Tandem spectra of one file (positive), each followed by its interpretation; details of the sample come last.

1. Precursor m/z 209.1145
83.084 22 C6H11+
105.068 33
107.087 24 C8H11+
121.085 19 C5H13O3+
133.100 100
134.106 34
135.080 19 C9H11O+
137.098 42 C9H13O+
138.101 50
149.061 29
149.133 24
151.116 18
153.106 23
183.143 21
191.151 22
193.114 24
193.159 24
203.098 23
209.116 42 C10H18NaO3+ precursor
ID: The ion is C10H18NaO3+. Another ion of the same compound would help confirm this. Confidence 0.93. Retention 214 s.

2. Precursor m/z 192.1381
117.089 16
119.050 18 C8H7O+
135.080 14 C9H11O+
135.115 29 C10H15+
137.099 14
147.104 14
172.025 16
173.129 12
192.139 100 C12H18NO+ precursor
ID: C12H18NO+; most likely C12H17NO as [M+H]+. No structure assigned. Confidence 0.95. Retention 253 s.
Candidates for C12H17NO [M+H]+, with the chance of each: DEET, CCN(CC)C(=O)c1cccc(C)c1: 0.37; none of these: 0.63

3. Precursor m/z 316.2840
83.055 7
83.086 8 C6H11+
94.043 7
94.077 5
95.069 5
96.066 6
98.059 5 C5H8NO+
105.032 7
110.058 5
111.116 8 C8H15+
149.058 6
150.062 6
197.190 5 C13H25O+
214.217 11 C13H28NO+
215.070 5
237.231 5
245.226 6 C18H29+
248.235 9 C17H30N+
250.254 17 C17H32N+
251.264 6
252.230 5 C16H30NO+
253.037 5
260.236 10
263.254 9
278.247 9
280.264 100 C18H34NO+
281.269 14
282.270 6
284.181 5
289.158 5
297.154 6
298.207 6
298.234 11
298.274 40 C18H36NO2+
314.284 5
316.287 28
ID: The ion is C18H38NO3+. Confidence 0.92. Retention 290 s.

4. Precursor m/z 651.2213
92.951 11
95.063 11
125.099 8
167.107 16 C10H15O2+
187.098 10 C9H15O4+
207.105 8
236.030 9
265.195 9
281.187 11
325.075 8
335.170 8
336.232 8
337.103 100
337.152 8 C14H25O9+
337.233 8
338.105 43
339.116 8
379.254 8
389.184 9
392.188 10
405.026 8
427.007 10
449.269 8
455.235 8
458.237 11
461.294 8
475.326 8
485.241 8 C33H34NaO2+
492.281 9
498.709 12
637.353 10
640.794 10
648.305 10
648.375 8
649.038 9
649.377 11
ID: Best structure, with high confidence: Diethylene glycol dibenzoate, O=C(OCCOCCOC(=O)c1ccccc1)c1ccccc1 (C18H18O5, [2M+Na]+). Another ion of the same compound would help confirm this. Confidence 0.91. Retention 327 s.

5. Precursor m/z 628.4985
89.059 9 C4H9O2+
97.103 2 C7H13+
107.070 2 C4H11O3+
113.132 2 C8H17+
117.094 3
118.095 2
131.069 2 C6H11O3+
133.086 12 C6H13O3+
134.088 3
161.122 2
177.114 8 C8H17O4+
178.094 2
178.118 2
221.141 4
245.074 2
266.176 2 C15H24NO3+
284.177 2
285.278 3 C18H37O2+
286.289 2
319.278 2
327.133 2
327.211 2
329.303 2 C20H41O3+
398.294 2
415.256 4 C18H39O10+
416.262 2
454.477 2
545.394 3
546.410 3
567.399 2
592.398 2
611.409 2
611.474 22 C32H67O10+
612.472 10 C31H66NO10+
613.473 3
628.501 100 C32H70NO10+ precursor
ID: The ion is C32H70NO10+. Confidence 0.98. Retention 435 s.

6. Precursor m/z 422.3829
89.058 7
97.101 6 C7H13+
105.070 5 C8H9+
107.064 8
115.110 7 C7H15O+
133.084 11
151.097 5 C6H15O4+
163.098 5 C7H15O4+
177.084 5
177.111 12
195.124 22 C8H19O5+
196.131 6
211.239 6
257.233 6
280.263 5
281.094 4
299.299 4
361.329 4
375.344 4
378.917 3
398.166 5
401.467 3
402.773 3
403.297 5
403.805 3
405.271 5
405.356 100 C23H49O5+
405.463 10
406.318 4
406.364 36
407.364 6
407.752 3
408.002 2
408.380 5
409.149 4
ID: C23H52NO5+; most likely C23H48O5 as [M+NH4]+. No structure assigned. Confidence 0.94. Retention 462 s.
Candidates for C23H48O5 [M+NH4]+, with the chance of each: 2-[2-[2-(2-pentadecoxyethoxy)ethoxy]ethoxy]ethanol, CCCCCCCCCCCCCCCOCCOCCOCCOCCO: 0.46; CC(C)CCCC(C)CCCC(C)CCOCCOCCOCCOCCO: 0.03; none of these: 0.51

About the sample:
Source: Homo sapiens
Mass spectrometer: maXis
Sample: time: Week 9; clinical group: healthy; method: reverse phase C18, positive ESI, Maxis Impact II; material: skin swab, lower back
Data set: Lululemon clothes study
Tags: clothes, beauty
